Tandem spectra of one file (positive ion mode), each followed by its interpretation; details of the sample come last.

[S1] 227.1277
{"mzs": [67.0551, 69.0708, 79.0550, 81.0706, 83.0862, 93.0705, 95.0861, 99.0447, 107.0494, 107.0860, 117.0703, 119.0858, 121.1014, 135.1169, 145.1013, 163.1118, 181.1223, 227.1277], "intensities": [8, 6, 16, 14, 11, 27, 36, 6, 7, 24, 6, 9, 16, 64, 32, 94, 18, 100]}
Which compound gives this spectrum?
Likely formula C12H18O4 ([M+H]+, ion C12H19O4+). Elutes at 2.4 min.
Assigned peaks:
- m/z 67.0551 C5H7+
- m/z 69.0708 C5H9+
- m/z 79.0550 C6H7+
- m/z 81.0706 C6H9+
- m/z 83.0862 C6H11+
- m/z 93.0705 C7H9+
- m/z 95.0861 C7H11+
- m/z 99.0447 C5H7O2+
- m/z 107.0494 C7H7O+
- m/z 107.0860 C8H11+
- m/z 117.0703 C9H9+
- m/z 119.0858 C9H11+
- m/z 135.1169 C10H15+
- m/z 145.1013 C11H13+
- m/z 163.1118 C11H15O+
- m/z 181.1223 C11H17O2+
- m/z 227.1277 C12H19O4+ precursor

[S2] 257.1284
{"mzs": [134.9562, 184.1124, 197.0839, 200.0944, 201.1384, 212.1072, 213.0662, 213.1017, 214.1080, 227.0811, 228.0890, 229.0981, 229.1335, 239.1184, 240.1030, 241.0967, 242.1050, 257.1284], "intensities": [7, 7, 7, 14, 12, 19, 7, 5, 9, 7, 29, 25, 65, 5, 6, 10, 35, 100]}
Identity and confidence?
The ion is C15H17N2O2+. Elutes at 2.4 min.
Assigned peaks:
- m/z 184.1124 C13H14N+
- m/z 197.0839 C13H11NO+•
- m/z 200.0944 C12H12N2O+•
- m/z 201.1384 C13H17N2+
- m/z 212.1072 C14H14NO+
- m/z 213.0662 C12H9N2O2+
- m/z 227.0811 C13H11N2O2+
- m/z 228.0890 C13H12N2O2+•
- m/z 229.0981 C13H13N2O2+
- m/z 229.1335 C14H17N2O+
- m/z 239.1184 C15H15N2O+
- m/z 240.1030 C15H14NO2+
- m/z 242.1050 C14H14N2O2+•
- m/z 257.1284 C15H17N2O2+ precursor

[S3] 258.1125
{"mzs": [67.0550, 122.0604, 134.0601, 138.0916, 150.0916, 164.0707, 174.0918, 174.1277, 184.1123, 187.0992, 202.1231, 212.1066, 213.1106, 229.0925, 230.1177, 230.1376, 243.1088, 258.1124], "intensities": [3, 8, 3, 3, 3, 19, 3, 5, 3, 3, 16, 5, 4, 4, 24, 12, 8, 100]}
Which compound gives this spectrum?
Likely formula C15H15NO3 ([M+H]+, ion C15H16NO3+). Elutes at 2.4 min.
Assigned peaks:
- m/z 67.0550 C5H7+
- m/z 122.0604 C7H8NO+
- m/z 134.0601 C8H8NO+
- m/z 138.0916 C8H12NO+
- m/z 150.0916 C9H12NO+
- m/z 164.0707 C9H10NO2+
- m/z 174.0918 C11H12NO+
- m/z 174.1277 C12H16N+
- m/z 184.1123 C13H14N+
- m/z 187.0992 C12H13NO+•
- m/z 202.1231 C13H16NO+
- m/z 230.1177 C14H16NO2+
- m/z 258.1124 C15H16NO3+ precursor

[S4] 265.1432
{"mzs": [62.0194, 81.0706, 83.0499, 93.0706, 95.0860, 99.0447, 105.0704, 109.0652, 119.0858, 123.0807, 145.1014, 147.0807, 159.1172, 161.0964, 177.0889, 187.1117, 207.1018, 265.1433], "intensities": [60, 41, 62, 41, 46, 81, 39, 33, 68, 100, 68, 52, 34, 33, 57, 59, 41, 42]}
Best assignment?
The ion is C15H21O4+. Elutes at 2.4 min.
Assigned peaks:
- m/z 81.0706 C6H9+
- m/z 83.0499 C5H7O+
- m/z 93.0706 C7H9+
- m/z 95.0860 C7H11+
- m/z 99.0447 C5H7O2+
- m/z 105.0704 C8H9+
- m/z 109.0652 C7H9O+
- m/z 119.0858 C9H11+
- m/z 123.0807 C8H11O+
- m/z 145.1014 C11H13+
- m/z 147.0807 C10H11O+
- m/z 159.1172 C12H15+
- m/z 161.0964 C11H13O+
- m/z 187.1117 C13H15O+
- m/z 207.1018 C12H15O3+
- m/z 265.1433 C15H21O4+ precursor

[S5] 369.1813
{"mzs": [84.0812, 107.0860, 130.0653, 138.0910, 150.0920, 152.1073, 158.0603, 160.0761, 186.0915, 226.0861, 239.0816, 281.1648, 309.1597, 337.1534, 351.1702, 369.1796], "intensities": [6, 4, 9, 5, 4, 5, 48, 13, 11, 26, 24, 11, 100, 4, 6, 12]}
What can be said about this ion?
Likely formula C21H24N2O4 ([M+H]+, ion C21H25N2O4+). Elutes at 2.4 min.
Structure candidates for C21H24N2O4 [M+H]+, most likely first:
- CCC1CC2CC3(C(=O)OC)C4=Nc5ccccc5C4(O)CCN(C2=O)C13 41%
- other 59%
Assigned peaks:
- m/z 84.0812 C5H10N+
- m/z 107.0860 C8H11+
- m/z 130.0653 C9H8N+
- m/z 138.0910 C8H12NO+
- m/z 152.1073 C9H14NO+
- m/z 158.0603 C10H8NO+
- m/z 160.0761 C10H10NO+
- m/z 186.0915 C12H12NO+
- m/z 226.0861 C14H12NO2+
- m/z 239.0816 C14H11N2O2+
- m/z 281.1648 C18H21N2O+
- m/z 309.1597 C19H21N2O2+
- m/z 351.1702 C21H23N2O3+
- m/z 369.1796 C21H25N2O4+ precursor

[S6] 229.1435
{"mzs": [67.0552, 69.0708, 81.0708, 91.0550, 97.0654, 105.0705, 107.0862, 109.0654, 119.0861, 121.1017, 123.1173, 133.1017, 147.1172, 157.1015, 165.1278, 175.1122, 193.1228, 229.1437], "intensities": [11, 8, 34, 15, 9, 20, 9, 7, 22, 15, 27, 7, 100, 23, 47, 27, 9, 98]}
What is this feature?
[M+H]+ of FA 12:2;O2, C12H20O4; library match, given at the level the spectrum supports. Elutes at 2.5 min.
Assigned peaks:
- m/z 67.0552 C5H7+
- m/z 69.0708 C5H9+
- m/z 81.0708 C6H9+
- m/z 91.0550 C7H7+
- m/z 97.0654 C6H9O+
- m/z 105.0705 C8H9+
- m/z 107.0862 C8H11+
- m/z 109.0654 C7H9O+
- m/z 119.0861 C9H11+
- m/z 123.1173 C9H15+
- m/z 147.1172 C11H15+
- m/z 157.1015 C12H13+
- m/z 165.1278 C11H17O+
- m/z 175.1122 C12H15O+
- m/z 193.1228 C12H17O2+
- m/z 229.1437 C12H21O4+ precursor

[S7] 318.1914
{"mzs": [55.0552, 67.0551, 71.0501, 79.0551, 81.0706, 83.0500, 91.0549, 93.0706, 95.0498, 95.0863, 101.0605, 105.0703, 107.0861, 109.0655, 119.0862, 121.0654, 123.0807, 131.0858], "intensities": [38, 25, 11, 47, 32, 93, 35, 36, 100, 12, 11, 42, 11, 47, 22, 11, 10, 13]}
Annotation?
The ion is C15H28NO6+. This ion alone may not settle the call. Elutes at 2.5 min.
Assigned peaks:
- m/z 55.0552 C4H7+
- m/z 67.0551 C5H7+
- m/z 71.0501 C4H7O+
- m/z 79.0551 C6H7+
- m/z 81.0706 C6H9+
- m/z 83.0500 C5H7O+
- m/z 91.0549 C7H7+
- m/z 93.0706 C7H9+
- m/z 95.0498 C6H7O+
- m/z 95.0863 C7H11+
- m/z 101.0605 C5H9O2+
- m/z 105.0703 C8H9+
- m/z 107.0861 C8H11+
- m/z 109.0655 C7H9O+
- m/z 119.0862 C9H11+
- m/z 121.0654 C8H9O+
- m/z 123.0807 C8H11O+
- m/z 131.0858 C10H11+

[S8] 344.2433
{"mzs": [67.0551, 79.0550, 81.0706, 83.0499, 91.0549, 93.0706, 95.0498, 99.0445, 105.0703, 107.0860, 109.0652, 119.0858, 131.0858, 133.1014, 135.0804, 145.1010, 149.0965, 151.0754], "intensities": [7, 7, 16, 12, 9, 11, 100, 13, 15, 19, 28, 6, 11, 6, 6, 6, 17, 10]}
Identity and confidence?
Likely formula C18H30O5 ([M+NH4]+, ion C18H34NO5+). Elutes at 2.5 min.
Assigned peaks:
- m/z 67.0551 C5H7+
- m/z 79.0550 C6H7+
- m/z 81.0706 C6H9+
- m/z 83.0499 C5H7O+
- m/z 91.0549 C7H7+
- m/z 93.0706 C7H9+
- m/z 95.0498 C6H7O+
- m/z 99.0445 C5H7O2+
- m/z 105.0703 C8H9+
- m/z 107.0860 C8H11+
- m/z 109.0652 C7H9O+
- m/z 119.0858 C9H11+
- m/z 131.0858 C10H11+
- m/z 135.0804 C9H11O+
- m/z 145.1010 C11H13+
- m/z 149.0965 C10H13O+
- m/z 151.0754 C9H11O2+

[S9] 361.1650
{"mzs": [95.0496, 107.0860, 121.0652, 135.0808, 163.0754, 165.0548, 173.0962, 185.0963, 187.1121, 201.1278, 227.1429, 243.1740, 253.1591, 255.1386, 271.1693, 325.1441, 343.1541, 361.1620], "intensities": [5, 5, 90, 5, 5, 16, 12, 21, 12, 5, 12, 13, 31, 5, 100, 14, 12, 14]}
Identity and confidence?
Likely formula C20H24O6 ([M+H]+, ion C20H25O6+). Elutes at 2.5 min.
Assigned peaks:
- m/z 95.0496 C6H7O+
- m/z 107.0860 C8H11+
- m/z 121.0652 C8H9O+
- m/z 135.0808 C9H11O+
- m/z 163.0754 C10H11O2+
- m/z 165.0548 C9H9O3+
- m/z 173.0962 C12H13O+
- m/z 185.0963 C13H13O+
- m/z 187.1121 C13H15O+
- m/z 201.1278 C14H17O+
- m/z 227.1429 C16H19O+
- m/z 243.1740 C17H23O+
- m/z 253.1591 C18H21O+
- m/z 255.1386 C17H19O2+
- m/z 271.1693 C18H23O2+
- m/z 325.1441 C20H21O4+
- m/z 343.1541 C20H23O5+
- m/z 361.1620 C20H25O6+ precursor

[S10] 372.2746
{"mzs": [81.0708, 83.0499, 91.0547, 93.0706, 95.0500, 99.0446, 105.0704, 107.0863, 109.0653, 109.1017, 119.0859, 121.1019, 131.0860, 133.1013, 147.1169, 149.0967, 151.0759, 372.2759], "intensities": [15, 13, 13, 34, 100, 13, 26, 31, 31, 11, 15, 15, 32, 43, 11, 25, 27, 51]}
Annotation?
The ion is C20H38NO5+. Elutes at 2.5 min.
Assigned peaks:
- m/z 81.0708 C6H9+
- m/z 83.0499 C5H7O+
- m/z 91.0547 C7H7+
- m/z 93.0706 C7H9+
- m/z 95.0500 C6H7O+
- m/z 99.0446 C5H7O2+
- m/z 105.0704 C8H9+
- m/z 107.0863 C8H11+
- m/z 109.0653 C7H9O+
- m/z 109.1017 C8H13+
- m/z 119.0859 C9H11+
- m/z 131.0860 C10H11+
- m/z 147.1169 C11H15+
- m/z 149.0967 C10H13O+
- m/z 151.0759 C9H11O2+
- m/z 372.2759 C20H38NO5+ precursor

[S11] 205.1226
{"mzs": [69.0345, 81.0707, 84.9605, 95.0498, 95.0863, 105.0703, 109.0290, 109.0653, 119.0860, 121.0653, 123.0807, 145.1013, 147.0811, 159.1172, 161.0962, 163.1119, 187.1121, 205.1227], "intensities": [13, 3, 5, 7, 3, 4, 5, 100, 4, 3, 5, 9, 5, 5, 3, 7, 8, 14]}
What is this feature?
The ion is C13H17O2+. Elutes at 2.6 min.
Assigned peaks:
- m/z 69.0345 C4H5O+
- m/z 95.0498 C6H7O+
- m/z 109.0290 C6H5O2+
- m/z 109.0653 C7H9O+
- m/z 123.0807 C8H11O+
- m/z 145.1013 C11H13+
- m/z 147.0811 C10H11O+
- m/z 159.1172 C12H15+
- m/z 163.1119 C11H15O+
- m/z 187.1121 C13H15O+
- m/z 205.1227 C13H17O2+ precursor

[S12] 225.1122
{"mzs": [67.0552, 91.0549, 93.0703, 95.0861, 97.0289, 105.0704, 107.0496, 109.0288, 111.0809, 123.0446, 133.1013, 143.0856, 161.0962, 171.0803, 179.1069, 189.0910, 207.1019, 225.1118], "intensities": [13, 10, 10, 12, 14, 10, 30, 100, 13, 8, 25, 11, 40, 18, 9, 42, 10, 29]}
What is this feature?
Likely formula C12H16O4 ([M+H]+, ion C12H17O4+). Elutes at 2.6 min.
Structure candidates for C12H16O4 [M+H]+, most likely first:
- 7-(2,5-dioxocyclopent-3-en-1-yl)heptanoic acid, O=C(O)CCCCCCC1C(=O)C=CC1=O 20%
- other 80%
Assigned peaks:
- m/z 67.0552 C5H7+
- m/z 91.0549 C7H7+
- m/z 93.0703 C7H9+
- m/z 95.0861 C7H11+
- m/z 97.0289 C5H5O2+
- m/z 105.0704 C8H9+
- m/z 107.0496 C7H7O+
- m/z 109.0288 C6H5O2+
- m/z 111.0809 C7H11O+
- m/z 123.0446 C7H7O2+
- m/z 143.0856 C11H11+
- m/z 161.0962 C11H13O+
- m/z 171.0803 C12H11O+
- m/z 179.1069 C11H15O2+
- m/z 189.0910 C12H13O2+
- m/z 207.1019 C12H15O3+
- m/z 225.1118 C12H17O4+ precursor

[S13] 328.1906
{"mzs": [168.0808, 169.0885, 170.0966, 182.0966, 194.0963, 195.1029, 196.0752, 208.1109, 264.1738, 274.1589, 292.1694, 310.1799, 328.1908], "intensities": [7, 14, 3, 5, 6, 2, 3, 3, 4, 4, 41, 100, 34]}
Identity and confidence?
The ion is C20H26NO3+. Elutes at 2.6 min.
Assigned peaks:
- m/z 168.0808 C12H10N+
- m/z 169.0885 C12H11N+•
- m/z 182.0966 C13H12N+
- m/z 194.0963 C14H12N+
- m/z 292.1694 C20H22NO+
- m/z 310.1799 C20H24NO2+
- m/z 328.1908 C20H26NO3+ precursor

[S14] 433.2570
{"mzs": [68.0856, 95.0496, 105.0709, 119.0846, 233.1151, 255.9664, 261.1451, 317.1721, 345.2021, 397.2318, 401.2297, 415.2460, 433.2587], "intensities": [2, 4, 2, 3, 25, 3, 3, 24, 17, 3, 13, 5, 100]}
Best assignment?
Likely formula C23H38O6 ([M+Na]+, ion C23H38NaO6+). Elutes at 2.6 min.
Structure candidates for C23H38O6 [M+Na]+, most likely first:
- ornoprostil, CCCCC(C)CC(O)C=CC1C(O)CC(=O)C1CC(=O)CCCCC(=O)OC 25%
- CCCCC(C)(OC)C(O)C=CC1C(O)CC(=O)C1CC=CCCCC(=O)OC 7%
- other 68%
Assigned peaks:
- m/z 95.0496 C6H7O+
- m/z 105.0709 C8H9+
- m/z 233.1151 C12H18NaO3+
- m/z 317.1721 C17H26NaO4+
- m/z 401.2297 C22H34NaO5+
- m/z 415.2460 C23H36NaO5+
- m/z 433.2587 C23H38NaO6+ precursor

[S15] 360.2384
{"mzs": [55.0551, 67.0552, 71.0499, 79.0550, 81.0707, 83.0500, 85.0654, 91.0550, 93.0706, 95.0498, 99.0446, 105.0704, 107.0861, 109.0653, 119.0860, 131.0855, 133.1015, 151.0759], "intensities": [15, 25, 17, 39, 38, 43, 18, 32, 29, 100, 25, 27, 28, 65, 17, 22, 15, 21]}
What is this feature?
Likely formula C18H30O6 ([M+NH4]+, ion C18H34NO6+). Elutes at 2.7 min.
Assigned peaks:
- m/z 55.0551 C4H7+
- m/z 67.0552 C5H7+
- m/z 71.0499 C4H7O+
- m/z 79.0550 C6H7+
- m/z 81.0707 C6H9+
- m/z 83.0500 C5H7O+
- m/z 85.0654 C5H9O+
- m/z 91.0550 C7H7+
- m/z 93.0706 C7H9+
- m/z 95.0498 C6H7O+
- m/z 99.0446 C5H7O2+
- m/z 105.0704 C8H9+
- m/z 107.0861 C8H11+
- m/z 109.0653 C7H9O+
- m/z 119.0860 C9H11+
- m/z 131.0855 C10H11+
- m/z 151.0759 C9H11O2+

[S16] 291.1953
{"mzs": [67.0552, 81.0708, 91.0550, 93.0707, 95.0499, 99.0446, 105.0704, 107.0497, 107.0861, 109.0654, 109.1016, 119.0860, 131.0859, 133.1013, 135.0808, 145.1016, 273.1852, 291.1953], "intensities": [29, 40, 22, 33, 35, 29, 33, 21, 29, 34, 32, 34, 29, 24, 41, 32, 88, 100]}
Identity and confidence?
The ion is C18H27O3+. Elutes at 2.7 min.
Assigned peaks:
- m/z 67.0552 C5H7+
- m/z 81.0708 C6H9+
- m/z 91.0550 C7H7+
- m/z 93.0707 C7H9+
- m/z 95.0499 C6H7O+
- m/z 99.0446 C5H7O2+
- m/z 105.0704 C8H9+
- m/z 107.0497 C7H7O+
- m/z 107.0861 C8H11+
- m/z 109.0654 C7H9O+
- m/z 109.1016 C8H13+
- m/z 119.0860 C9H11+
- m/z 131.0859 C10H11+
- m/z 135.0808 C9H11O+
- m/z 145.1016 C11H13+
- m/z 273.1852 C18H25O2+
- m/z 291.1953 C18H27O3+ precursor

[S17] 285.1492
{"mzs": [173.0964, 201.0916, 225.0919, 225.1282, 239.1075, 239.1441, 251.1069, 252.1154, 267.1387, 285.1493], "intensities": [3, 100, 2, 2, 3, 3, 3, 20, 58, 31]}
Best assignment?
The ion is C18H21O3+. Elutes at 2.7 min.
Assigned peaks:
- m/z 201.0916 C13H13O2+
- m/z 252.1154 C17H16O2+•
- m/z 267.1387 C18H19O2+
- m/z 285.1493 C18H21O3+ precursor

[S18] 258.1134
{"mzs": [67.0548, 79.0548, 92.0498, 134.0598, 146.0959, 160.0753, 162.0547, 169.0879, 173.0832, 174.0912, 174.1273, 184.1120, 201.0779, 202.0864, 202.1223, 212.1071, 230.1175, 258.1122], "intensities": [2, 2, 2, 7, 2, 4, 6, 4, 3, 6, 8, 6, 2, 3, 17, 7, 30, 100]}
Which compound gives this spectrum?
The ion is C15H16NO3+. Elutes at 2.7 min.
Assigned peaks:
- m/z 67.0548 C5H7+
- m/z 79.0548 C6H7+
- m/z 92.0498 C6H6N+
- m/z 134.0598 C8H8NO+
- m/z 160.0753 C10H10NO+
- m/z 162.0547 C9H8NO2+
- m/z 173.0832 C11H11NO+•
- m/z 174.0912 C11H12NO+
- m/z 184.1120 C13H14N+
- m/z 202.0864 C12H12NO2+
- m/z 212.1071 C14H14NO+
- m/z 230.1175 C14H16NO2+
- m/z 258.1122 C15H16NO3+ precursor

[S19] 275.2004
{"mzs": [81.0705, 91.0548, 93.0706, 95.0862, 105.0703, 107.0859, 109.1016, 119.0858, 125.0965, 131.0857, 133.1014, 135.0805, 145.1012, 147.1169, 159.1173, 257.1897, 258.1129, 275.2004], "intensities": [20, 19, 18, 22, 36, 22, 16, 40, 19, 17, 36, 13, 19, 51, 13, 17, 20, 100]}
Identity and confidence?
The ion is C18H27O2+. Elutes at 2.7 min.
Assigned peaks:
- m/z 81.0705 C6H9+
- m/z 91.0548 C7H7+
- m/z 93.0706 C7H9+
- m/z 95.0862 C7H11+
- m/z 105.0703 C8H9+
- m/z 107.0859 C8H11+
- m/z 109.1016 C8H13+
- m/z 119.0858 C9H11+
- m/z 125.0965 C8H13O+
- m/z 131.0857 C10H11+
- m/z 135.0805 C9H11O+
- m/z 145.1012 C11H13+
- m/z 147.1169 C11H15+
- m/z 159.1173 C12H15+
- m/z 257.1897 C18H25O+
- m/z 275.2004 C18H27O2+ precursor

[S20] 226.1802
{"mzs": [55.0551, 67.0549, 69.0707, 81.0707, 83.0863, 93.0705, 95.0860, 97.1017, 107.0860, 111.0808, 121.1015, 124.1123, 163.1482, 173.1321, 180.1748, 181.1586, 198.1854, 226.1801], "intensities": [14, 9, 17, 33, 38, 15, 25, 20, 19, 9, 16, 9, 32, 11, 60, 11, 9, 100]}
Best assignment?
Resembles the [M+H-H2O]+ spectrum of FA 13:1;O2 (m/z 227.1642); the precursor differs by +HN -O. Ion formula C13H24NO2+. Probably O replaced by NH (such as acid to amide); the site is not known. The scaffold is a hypothesis. Elutes at 2.7 min.
Assigned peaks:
- m/z 55.0551 C4H7+
- m/z 67.0549 C5H7+
- m/z 69.0707 C5H9+
- m/z 81.0707 C6H9+
- m/z 83.0863 C6H11+
- m/z 93.0705 C7H9+
- m/z 95.0860 C7H11+
- m/z 97.1017 C7H13+
- m/z 107.0860 C8H11+
- m/z 111.0808 C7H11O+
- m/z 124.1123 C8H14N+
- m/z 163.1482 C12H19+
- m/z 180.1748 C12H22N+
- m/z 181.1586 C12H21O+
- m/z 226.1801 C13H24NO2+ precursor

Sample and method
Species: Jatropha mahafalensis
Acquired on: Q Exactive
Study design: A toy ecometabolomics dataset of leaf extracts from many tropical plant species, each species sampled once or twice. It was built for a workshop on synthesising plant metabolomics with biodiversity and ecology. There is no treatment contrast.
Sample: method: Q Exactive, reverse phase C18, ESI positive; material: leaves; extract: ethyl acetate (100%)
Title: sdiv ecometabolomics toydataset
Keywords: ecometabolomics
